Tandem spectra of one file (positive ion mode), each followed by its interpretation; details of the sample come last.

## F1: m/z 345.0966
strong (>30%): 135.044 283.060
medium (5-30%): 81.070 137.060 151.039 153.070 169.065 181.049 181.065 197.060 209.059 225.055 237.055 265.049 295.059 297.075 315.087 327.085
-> C18H17O7+; most likely C18H16O7 as [M+H]+. No structure assigned. Confidence 0.84. Collision energy 27.5.
Possible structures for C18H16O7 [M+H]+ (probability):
- COC(=O)c1cc(O)c2c(c1)C(CO)C(c1ccc3c(c1)OCO3)O2 (in silico): 0.19
- COc1cc(C(=O)O)cc2c1OC(c1ccc3c(c1)OCO3)C2CO: 0.06
- other: 0.75
Annotated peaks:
- 315.087 = C17H15O6+
- 283.060 = C16H11O5+
- 237.055 = C15H9O3+
- 225.055 = C14H9O3+
- 209.059 = C14H9O2+
- 197.060 = C13H9O2+
- 181.065 = C13H9O+
- 181.049 = C9H9O4+
- 169.065 = C12H9O+
- 153.070 = C12H9+
- 151.039 = C8H7O3+
- 137.060 = C8H9O2+
- 135.044 = C8H7O2+
- 81.070 = C6H9+

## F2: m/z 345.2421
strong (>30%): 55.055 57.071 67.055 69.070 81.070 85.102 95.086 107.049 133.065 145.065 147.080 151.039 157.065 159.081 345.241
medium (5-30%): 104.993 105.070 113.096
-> Composition C22H33O3+; not identified further. Confidence 1.00. Collision energy 27.5.
Annotated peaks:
- 345.241 = C22H33O3+ (precursor)
- 159.081 = C11H11O+
- 157.065 = C11H9O+
- 151.039 = C8H7O3+
- 147.080 = C10H11O+
- 145.065 = C10H9O+
- 133.065 = C9H9O+
- 113.096 = C7H13O+
- 107.049 = C7H7O+
- 105.070 = C8H9+
- 95.086 = C7H11+
- 85.102 = C6H13+
- 81.070 = C6H9+
- 69.070 = C5H9+
- 67.055 = C5H7+
- 57.071 = C4H9+
- 55.055 = C4H7+

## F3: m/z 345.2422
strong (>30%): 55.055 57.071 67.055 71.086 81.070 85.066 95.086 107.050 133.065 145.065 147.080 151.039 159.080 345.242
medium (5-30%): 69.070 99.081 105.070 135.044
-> Composition C22H33O3+; not identified further. Confidence 1.00. Collision energy 27.5.
Annotated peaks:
- 345.242 = C22H33O3+ (precursor)
- 159.080 = C11H11O+
- 151.039 = C8H7O3+
- 147.080 = C10H11O+
- 145.065 = C10H9O+
- 135.044 = C8H7O2+
- 133.065 = C9H9O+
- 107.050 = C7H7O+
- 105.070 = C8H9+
- 99.081 = C6H11O+
- 95.086 = C7H11+
- 85.066 = C5H9O+
- 81.070 = C6H9+
- 71.086 = C5H11+
- 69.070 = C5H9+
- 67.055 = C5H7+
- 57.071 = C4H9+
- 55.055 = C4H7+

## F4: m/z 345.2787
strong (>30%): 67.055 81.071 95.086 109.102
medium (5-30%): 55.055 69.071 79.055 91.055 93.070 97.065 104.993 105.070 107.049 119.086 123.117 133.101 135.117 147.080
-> Composition C23H37O2+; not identified further. Confidence 0.99. Collision energy 27.5.
Annotated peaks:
- 147.080 = C10H11O+
- 135.117 = C10H15+
- 133.101 = C10H13+
- 123.117 = C9H15+
- 119.086 = C9H11+
- 109.102 = C8H13+
- 107.049 = C7H7O+
- 105.070 = C8H9+
- 97.065 = C6H9O+
- 95.086 = C7H11+
- 93.070 = C7H9+
- 91.055 = C7H7+
- 81.071 = C6H9+
- 79.055 = C6H7+
- 69.071 = C5H9+
- 67.055 = C5H7+
- 55.055 = C4H7+

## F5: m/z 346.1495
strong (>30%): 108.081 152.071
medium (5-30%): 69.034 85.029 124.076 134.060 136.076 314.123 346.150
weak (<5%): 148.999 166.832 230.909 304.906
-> Composition C15H24NO8+; not identified further. Class: Pyridines and derivatives. Confidence 1.00. Collision energy 27.5.
Annotated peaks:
- 346.150 = C15H24NO8+ (precursor)
- 314.123 = C14H20NO7+
- 152.071 = C8H10NO2+
- 136.076 = C8H10NO+
- 134.060 = C8H8NO+
- 124.076 = C7H10NO+
- 108.081 = C7H10N+
- 85.029 = C4H5O2+
- 69.034 = C4H5O+

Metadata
Source given for the study: Ginkgo biloba
Acquired on: Q Exactive
Title: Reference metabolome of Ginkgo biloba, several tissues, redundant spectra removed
